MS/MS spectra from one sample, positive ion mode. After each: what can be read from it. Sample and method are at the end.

{"title": "S1", "prec_mz": 290.1745, "z": "1+", "peak_mz": [212.1439, 226.1589, 244.1700, 254.1539, 255.1579, 272.1643, 273.1692, 290.1750], "abundance": [9, 20, 22, 97, 8, 100, 8, 91], "assignment": ["C15H18N+", "C16H20N+", "C16H22NO+", "C17H20NO+", "", "C17H22NO2+", "", "C17H24NO3+ precursor"]}
Result: The ion is C17H24NO3+. Observed at 1.7 min.

{"title": "S2", "prec_mz": 302.1746, "z": "1+", "peak_mz": [160.0760, 224.1434, 238.1593, 256.1693, 266.1537, 279.0577, 284.1641, 285.1678, 297.0673, 302.1743], "abundance": [7, 5, 10, 11, 44, 5, 100, 10, 14, 86], "assignment": ["C10H10NO+", "C16H18N+", "C17H20N+", "C17H22NO+", "C18H20NO+", "", "C18H22NO2+", "", "", "C18H24NO3+ precursor"]}
Result: C18H24NO3+; most likely C18H23NO3 as [M+H]+. No structure assigned. Observed at 1.8 min.

{"title": "S3", "prec_mz": 204.1418, "z": "1+", "peak_mz": [57.0705, 69.0703, 77.0059, 83.0853, 84.9599, 95.0855, 97.1012, 109.1013, 139.9824, 159.0839], "abundance": [7, 8, 6, 9, 6, 7, 7, 6, 6, 100], "assignment": ["C4H9+", "C5H9+", "C2H5OS+", "C6H11+", "", "C7H11+", "C7H13+", "C8H13+", "", "C8H15OS+"]}
Result: C10H22NOS+; most likely C10H18OS as [M+NH4]+. No structure assigned. Observed at 1.8 min.

{"title": "S4", "prec_mz": 304.1900, "z": "1+", "peak_mz": [84.9596, 86.0603, 240.1755, 240.8190, 254.1534, 258.1837, 268.1689, 286.1807, 287.1827, 304.1923], "abundance": [7, 7, 12, 6, 6, 13, 92, 93, 6, 100], "assignment": ["", "C4H8NO+", "C17H22N+", "", "C17H20NO+", "", "C18H22NO+", "C18H24NO2+", "", "C18H26NO3+ precursor"]}
Result: Best ion formula, uncertain: C18H26NO3+. Observed at 1.9 min.

{"title": "S5", "prec_mz": 316.1905, "z": "1+", "peak_mz": [102.0911, 229.1109, 252.1746, 270.1861, 280.1694, 293.0725, 298.1797, 299.1831, 311.0834, 316.1909], "abundance": [14, 9, 10, 10, 45, 21, 100, 10, 42, 98], "assignment": ["C5H12NO+", "", "C18H22N+", "C18H24NO+", "C19H22NO+", "", "C19H24NO2+", "", "", "C19H26NO3+ precursor"]}
Result: The ion is C19H26NO3+. Observed at 2.0 min.

{"title": "S6", "prec_mz": 206.1177, "z": "1+", "peak_mz": [69.0702, 122.0963, 146.0966, 161.0996, 164.1072, 165.1114], "abundance": [6, 4, 32, 12, 100, 5], "assignment": ["C5H9+", "C8H12N+", "C10H12N+", "", "C10H14NO+", ""]}
Result: C12H16NO2+; most likely C12H15NO2 as [M+H]+. No structure assigned. Observed at 2.1 min.

{"title": "S7", "prec_mz": 206.1573, "z": "1+", "peak_mz": [69.0701, 79.0213, 83.0857, 111.1173, 161.0995, 164.1075, 189.1310], "abundance": [10, 25, 10, 5, 100, 6, 6], "assignment": ["C5H9+", "C2H7OS+", "C6H11+", "C8H15+", "C8H17OS+", "", "C10H21OS+"]}
Result: Best ion formula, uncertain: C10H24NOS+. This ion alone may not settle the call. Observed at 2.2 min.

{"title": "S8", "prec_mz": 201.0943, "z": "1+", "peak_mz": [81.0701, 93.0699, 95.0855, 107.0855, 109.1012, 135.1168, 136.1250, 137.1328, 161.0994, 201.0939], "abundance": [12, 8, 15, 100, 53, 26, 19, 12, 9, 30], "assignment": ["C6H9+", "C7H9+", "C7H11+", "C8H11+", "C8H13+", "C10H15+", "", "C10H17+", "", "C10H17O2S+ precursor"]}
Result: The ion is C10H17O2S+. Observed at 2.2 min.

{"title": "S9", "prec_mz": 181.0682, "z": "1+", "peak_mz": [56.9653, 83.0493, 129.0701, 130.0779, 131.0859, 135.0264, 148.0342, 163.0577, 164.0658, 181.0683], "abundance": [3, 2, 6, 17, 7, 20, 28, 36, 5, 100], "assignment": ["", "C5H7O+", "C10H9+", "C10H10+•", "C10H11+", "C8H7S+", "C9H8S+•", "C10H11S+", "C10H12S+•", "C10H13OS+ precursor"]}
Result: The ion is C10H13OS+. Observed at 2.3 min.

{"title": "S10", "prec_mz": 338.1757, "z": "1+", "peak_mz": [131.0856, 241.1467, 274.1595, 292.1694, 293.1595, 296.1510, 302.1542, 320.1647, 321.1686, 338.1754], "abundance": [100, 10, 11, 9, 13, 12, 73, 79, 5, 99], "assignment": ["C10H11+", "C16H19NO+•", "C20H20N+", "C20H22NO+", "", "", "C21H20NO+", "C21H22NO2+", "", "C21H24NO3+ precursor"]}
Result: Best ion formula, uncertain: C21H24NO3+. Observed at 2.3 min.

{"title": "S11", "prec_mz": 334.1833, "z": "1+", "peak_mz": [198.1281, 212.1437, 240.1383, 241.1458, 254.1550, 255.1070, 274.1253, 298.1627, 316.1730, 334.1824], "abundance": [26, 14, 45, 36, 18, 23, 14, 12, 84, 100], "assignment": ["C14H16N+", "C15H18N+", "C16H18NO+", "C16H19NO+•", "C17H20NO+", "C16H17NS+•", "C16H20NOS+", "C19H24NS+", "C19H26NOS+", "C19H28NO2S+ precursor"]}
Result: Best ion formula, uncertain: C19H28NO2S+. Observed at 2.4 min.

{"title": "S12", "prec_mz": 220.1333, "z": "1+", "peak_mz": [136.1122, 160.1121, 164.1071, 175.1153, 178.1227, 179.1264], "abundance": [9, 33, 11, 19, 100, 6], "assignment": ["C9H14N+", "C11H14N+", "C10H14NO+", "", "C11H16NO+", ""]}
Result: C13H18NO2+; most likely C13H17NO2 as [M+H]+. No structure assigned. Observed at 2.5 min.

{"title": "S13", "prec_mz": 215.1101, "z": "1+", "peak_mz": [57.0340, 81.0700, 93.0699, 107.0856, 109.1012, 121.1013, 123.1169, 149.1326, 150.1405, 215.1099], "abundance": [20, 36, 38, 100, 90, 44, 56, 66, 53, 87], "assignment": ["C3H5O+", "C6H9+", "C7H9+", "C8H11+", "C8H13+", "C9H13+", "C9H15+", "C11H17+", "", "C11H19O2S+ precursor"]}
Result: The ion is C11H19O2S+. Observed at 2.5 min.

{"title": "S14", "prec_mz": 330.2064, "z": "1+", "peak_mz": [81.0702, 109.1015, 252.1745, 266.1900, 270.1858, 280.1687, 294.1846, 298.1797, 312.1959, 330.2069], "abundance": [5, 5, 8, 8, 6, 16, 40, 40, 26, 100], "assignment": ["C6H9+", "C8H13+", "C18H22N+", "C19H24N+", "C18H24NO+", "C19H22NO+", "C20H24NO+", "C19H24NO2+", "C20H26NO2+", "C20H28NO3+ precursor"]}
Result: C20H28NO3+; most likely C20H27NO3 as [M+H]+. No structure assigned. Observed at 2.6 min.

{"title": "S15", "prec_mz": 270.2173, "z": "1+", "peak_mz": [210.1854, 211.1889, 227.2120], "abundance": [100, 6, 21], "assignment": ["C13H24NO+", "", "C13H27N2O+"]}
Result: C14H28N3O2+; most likely C14H27N3O2 as [M+H]+. No structure assigned. Observed at 2.6 min.

{"title": "S16", "prec_mz": 195.0838, "z": "1+", "peak_mz": [58.0656, 133.1014, 135.0441, 144.0936, 145.1013, 149.0422, 162.0500, 177.0734, 178.0812, 195.0840], "abundance": [3, 3, 9, 4, 3, 8, 14, 11, 24, 100], "assignment": ["", "C10H13+", "", "C11H12+•", "C11H13+", "C9H9S+", "C10H10S+•", "C11H13S+", "C11H14S+•", "C11H15OS+ precursor"]}
Result: Best ion formula, uncertain: C11H15OS+. Observed at 2.6 min.

{"title": "S17", "prec_mz": 217.1259, "z": "1+", "peak_mz": [81.0701, 95.0856, 107.0856, 109.1013, 123.1169, 147.1170, 149.1326, 167.1432, 199.1151, 217.1258], "abundance": [15, 11, 12, 35, 56, 10, 30, 36, 12, 100], "assignment": ["C6H9+", "C7H11+", "C8H11+", "C8H13+", "C9H15+", "C11H15+", "C11H17+", "C11H19O+", "C11H19OS+", "C11H21O2S+ precursor"]}
Result: Best ion formula, uncertain: C11H21O2S+. Observed at 2.6 min.

{"title": "S18", "prec_mz": 225.0946, "z": "1+", "peak_mz": [145.1013, 156.0935, 157.1014, 158.1094, 159.0805, 173.0963, 175.1120, 189.0734, 207.0840, 225.0939], "abundance": [20, 18, 24, 6, 8, 13, 15, 100, 40, 8], "assignment": ["C11H13+", "C12H12+•", "C12H13+", "", "C11H11O+", "C12H13O+", "C12H15O+", "C12H13S+", "C12H15OS+", "C12H17O2S+ precursor"]}
Result: The ion is C12H17O2S+. Observed at 2.7 min.

{"title": "S19", "prec_mz": 207.0840, "z": "1+", "peak_mz": [84.9598, 102.9703, 143.9970, 145.1013, 147.0265, 156.0936, 157.1015, 161.0421, 189.0734, 207.0840], "abundance": [30, 6, 12, 13, 26, 13, 14, 30, 50, 100], "assignment": ["", "", "", "C11H13+", "C9H7S+", "C12H12+•", "C12H13+", "C10H9S+", "C12H13S+", "C12H15OS+ precursor"]}
Result: The ion is C12H15OS+. Observed at 2.7 min.

{"title": "S20", "prec_mz": 237.0946, "z": "1+", "peak_mz": [141.0700, 167.0854, 168.0937, 169.1014, 170.1090, 185.0962, 187.1120, 201.0734, 219.0843, 237.0931], "abundance": [24, 29, 13, 100, 18, 18, 39, 77, 17, 35], "assignment": ["C11H9+", "C13H11+", "C13H12+•", "C13H13+", "C13H14+•", "C13H13O+", "C13H15O+", "C13H13S+", "C13H15OS+", "C13H17O2S+ precursor"]}
Result: Best ion formula, uncertain: C13H17O2S+. Observed at 2.7 min.

{"title": "S21", "prec_mz": 201.0369, "z": "1+", "peak_mz": [184.0344, 185.0376, 201.0371], "abundance": [100, 6, 83], "assignment": ["C12H8S+•", "", "C12H9OS+ precursor"]}
Result: The ion is C12H9OS+. Observed at 2.7 min.
Structure candidates for C12H8OS [M+H]+, most likely first: 0.47 Dibenzothiophene 5-Oxide, [O-][s+]1c2ccccc2c2ccccc21 | 0.53 something else

{"title": "S22", "prec_mz": 304.2842, "z": "1+", "peak_mz": [69.0702, 81.0702, 83.0856, 88.0758, 106.0864, 118.0861, 131.0854, 262.1220, 286.2734, 304.2839], "abundance": [7, 4, 5, 9, 13, 6, 5, 5, 31, 100], "assignment": ["C5H9+", "C6H9+", "C6H11+", "C4H10NO+", "C4H12NO2+", "C5H12NO2+", "", "", "C17H36NO2+", "C17H38NO3+ precursor"]}
Result: Best ion formula, uncertain: C17H38NO3+. Observed at 2.7 min.

{"title": "S23", "prec_mz": 358.2386, "z": "1+", "peak_mz": [81.0701, 95.0855, 294.2207, 312.2309, 322.2169, 326.2113, 340.2274, 341.1608, 341.2314, 358.2370], "abundance": [8, 8, 12, 12, 42, 8, 94, 9, 10, 100], "assignment": ["C6H9+", "C7H11+", "C21H28N+", "", "C22H28NO+", "C21H28NO2+", "C22H30NO2+", "", "", "C22H32NO3+ precursor"]}
Result: C22H32NO3+; most likely C22H31NO3 as [M+H]+. No structure assigned. Observed at 2.8 min.
Structure candidates for C22H31NO3 [M+H]+, most likely first: 0.23 Epostane, CC1(O)CCC2C3CCC45OC4(C)C(O)=C(C#N)CC5(C)C3CCC21C | 0.77 something else

{"title": "S24", "prec_mz": 229.1259, "z": "1+", "peak_mz": [69.0702, 93.0700, 95.0856, 107.0856, 121.1013, 135.1169, 161.1326, 163.1483, 211.1148, 229.1250], "abundance": [19, 17, 22, 48, 46, 32, 25, 100, 21, 71], "assignment": ["C5H9+", "C7H9+", "C7H11+", "C8H11+", "C9H13+", "C10H15+", "C12H17+", "C12H19+", "C12H19OS+", "C12H21O2S+ precursor"]}
Result: Best ion formula, uncertain: C12H21O2S+. Observed at 2.9 min.

{"title": "S25", "prec_mz": 209.0996, "z": "1+", "peak_mz": [84.9598, 149.0421, 150.0663, 158.1092, 159.1170, 163.0578, 176.0656, 191.0891, 192.0968, 209.0997], "abundance": [7, 7, 4, 8, 13, 23, 15, 14, 14, 100], "assignment": ["", "C9H9S+", "", "C12H14+•", "C12H15+", "C10H11S+", "C11H12S+•", "C12H15S+", "C12H16S+•", "C12H17OS+ precursor"]}
Result: The ion is C12H17OS+. Observed at 2.9 min.

{"title": "S26", "prec_mz": 344.2224, "z": "1+", "peak_mz": [81.0702, 252.1750, 266.1907, 284.2010, 294.1851, 308.2007, 312.1954, 313.1990, 326.2113, 344.2211], "abundance": [6, 6, 6, 11, 32, 12, 100, 12, 8, 53], "assignment": ["C6H9+", "C18H22N+", "C19H24N+", "C19H26NO+", "C20H24NO+", "C21H26NO+", "C20H26NO2+", "", "C21H28NO2+", "C21H30NO3+ precursor"]}
Result: C21H30NO3+; most likely C21H29NO3 as [M+H]+. No structure assigned. Observed at 2.9 min.

{"title": "S27", "prec_mz": 229.0683, "z": "1+", "peak_mz": [121.1013, 123.0264, 123.1169, 161.1328, 167.0857, 178.0778, 211.0579, 211.1140, 212.0620, 229.0684], "abundance": [14, 9, 9, 9, 8, 36, 100, 8, 9, 58], "assignment": ["", "C7H7S+", "", "", "C13H11+", "C14H10+•", "C14H11S+", "", "", "C14H13OS+ precursor"]}
Result: Best ion formula, uncertain: C14H13OS+. Observed at 2.9 min.

{"title": "S28", "prec_mz": 256.1332, "z": "1+", "peak_mz": [131.0858, 159.0807, 172.1126, 186.0915, 196.1124, 211.1151, 214.1227, 228.1386, 229.1425, 256.1333], "abundance": [5, 9, 3, 4, 3, 6, 10, 45, 4, 100], "assignment": ["C10H11+", "C11H11O+", "C12H14N+", "C12H12NO+", "C14H14N+", "", "C14H16NO+", "C15H18NO+", "", "C16H18NO2+ precursor"]}
Result: The ion is C16H18NO2+. Observed at 2.9 min.

{"title": "S29", "prec_mz": 326.2117, "z": "1+", "peak_mz": [69.0703, 83.0858, 97.1015, 101.0710, 281.1023, 284.1087, 298.2168, 303.0938, 308.2004, 326.2117], "abundance": [4, 5, 5, 5, 11, 5, 5, 8, 31, 100], "assignment": ["C5H9+", "C6H11+", "C7H13+", "", "", "", "C20H28NO+", "", "C21H26NO+", "C21H28NO2+ precursor"]}
Result: The ion is C21H28NO2+. Observed at 3.0 min.

{"title": "S30", "prec_mz": 253.1257, "z": "1+", "peak_mz": [131.0858, 173.1325, 183.1172, 185.1327, 202.0813, 203.1434, 217.1049, 218.1080, 235.1152, 253.1255], "abundance": [7, 10, 9, 10, 11, 13, 100, 8, 22, 42], "assignment": ["C10H11+", "C13H17+", "C14H15+", "C14H17+", "C13H14S+•", "C14H19O+", "C14H17S+", "", "C14H19OS+", "C14H21O2S+ precursor"]}
Result: Best ion formula, uncertain: C14H21O2S+. Observed at 3.0 min.

{"title": "S31", "prec_mz": 338.2119, "z": "1+", "peak_mz": [81.0701, 88.0759, 95.0856, 109.1011, 233.1537, 235.2059, 293.1571, 320.2009, 321.2033, 338.2112], "abundance": [3, 7, 4, 3, 20, 4, 4, 41, 4, 100], "assignment": ["C6H9+", "C4H10NO+", "C7H11+", "C8H13+", "C15H21O2+", "", "", "C22H26NO+", "", "C22H28NO2+ precursor"]}
Result: The ion is C22H28NO2+. Observed at 3.0 min.

{"title": "S32", "prec_mz": 352.2278, "z": "1+", "peak_mz": [81.0702, 95.0854, 99.0805, 101.0712, 307.1725, 324.2315, 334.1801, 334.2161, 335.2178, 352.2272], "abundance": [3, 2, 1, 2, 3, 3, 2, 28, 3, 100], "assignment": ["C6H9+", "C7H11+", "C6H11O+", "", "", "C22H30NO+", "", "C23H28NO+", "", "C23H30NO2+ precursor"]}
Result: Best ion formula, uncertain: C23H30NO2+. Observed at 3.1 min.

{"title": "S33", "prec_mz": 265.1258, "z": "1+", "peak_mz": [177.0370, 191.0525, 205.0685, 213.1278, 215.1430, 219.1205, 225.1305, 229.1047, 247.1148, 265.1256], "abundance": [12, 26, 34, 22, 17, 17, 26, 57, 23, 100], "assignment": ["C10H9OS+", "C11H11OS+", "C12H13OS+", "C15H17O+", "C15H19O+", "C14H19S+", "", "C15H17S+", "C15H19OS+", "C15H21O2S+ precursor"]}
Result: Best ion formula, uncertain: C15H21O2S+. Observed at 3.2 min.

{"title": "S34", "prec_mz": 235.1151, "z": "1+", "peak_mz": [69.0702, 149.0421, 161.0421, 175.0578, 184.1249, 185.1327, 189.0734, 217.1049, 218.1122, 235.1152], "abundance": [4, 17, 17, 9, 4, 9, 5, 5, 7, 100], "assignment": ["C5H9+", "C9H9S+", "C10H9S+", "C11H11S+", "C14H16+•", "C14H17+", "C12H13S+", "C14H17S+", "C14H18S+•", "C14H19OS+ precursor"]}
Result: The ion is C14H19OS+. Observed at 3.2 min.

{"title": "S35", "prec_mz": 269.1568, "z": "1+", "peak_mz": [95.0855, 131.0856, 135.1170, 149.1328, 191.1796, 201.1640, 219.1747, 227.1466, 251.1465, 269.1568], "abundance": [10, 16, 7, 7, 19, 29, 19, 17, 53, 100], "assignment": ["C7H11+", "C10H11+", "C10H15+", "C11H17+", "C14H23+", "C15H21+", "C15H23O+", "C13H23OS+", "C15H23OS+", "C15H25O2S+ precursor"]}
Result: Best ion formula, uncertain: C15H25O2S+. Observed at 3.3 min.

{"title": "S36", "prec_mz": 282.1483, "z": "1+", "peak_mz": [119.0493, 121.0648, 184.0757, 222.0500, 237.0735, 237.1303, 240.1377, 254.1539, 264.1379, 282.1487], "abundance": [36, 5, 7, 7, 16, 7, 5, 31, 19, 100], "assignment": ["C8H7O+", "C8H9O+", "C12H10NO+", "", "", "", "C16H18NO+", "C17H20NO+", "C18H18NO+", "C18H20NO2+ precursor"]}
Result: Best ion formula, uncertain: C18H20NO2+. Observed at 3.3 min.

{"title": "S37", "prec_mz": 307.1324, "z": "1+", "peak_mz": [247.1118, 261.1286, 262.1335, 263.1064, 264.1139, 265.1212, 279.1375, 290.0753, 292.1091, 307.1313], "abundance": [24, 28, 6, 9, 11, 6, 23, 8, 5, 100], "assignment": ["C18H15O+", "C19H17O+", "", "C18H15O2+", "C18H16O2+•", "", "C19H19O2+", "", "C19H16O3+•", "C20H19O3+ precursor"]}
Result: The ion is C20H19O3+. Observed at 3.4 min.

{"title": "S38", "prec_mz": 420.2014, "z": "1+", "peak_mz": [69.0338, 105.0701, 119.0493, 120.0526, 129.0545, 137.0598, 147.0652, 265.1069, 283.1177, 375.2413], "abundance": [8, 6, 100, 4, 7, 7, 10, 18, 9, 8], "assignment": ["C4H5O+", "C8H9+", "C8H7O+", "", "C6H9O3+", "C8H9O2+", "C6H11O4+", "C14H17O5+", "C14H19O6+", ""]}
Result: C22H30NO7+; most likely C22H26O7 as [M+NH4]+. No structure assigned. Likely class: Benzene and substituted derivatives. Observed at 3.5 min.

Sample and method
Source given for the study: environmental samples
MS platform: Q Exactive
Preparation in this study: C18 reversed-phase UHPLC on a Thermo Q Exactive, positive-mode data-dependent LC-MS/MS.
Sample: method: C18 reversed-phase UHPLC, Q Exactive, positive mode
Dataset: EMP 500 Metabolomics
Keywords: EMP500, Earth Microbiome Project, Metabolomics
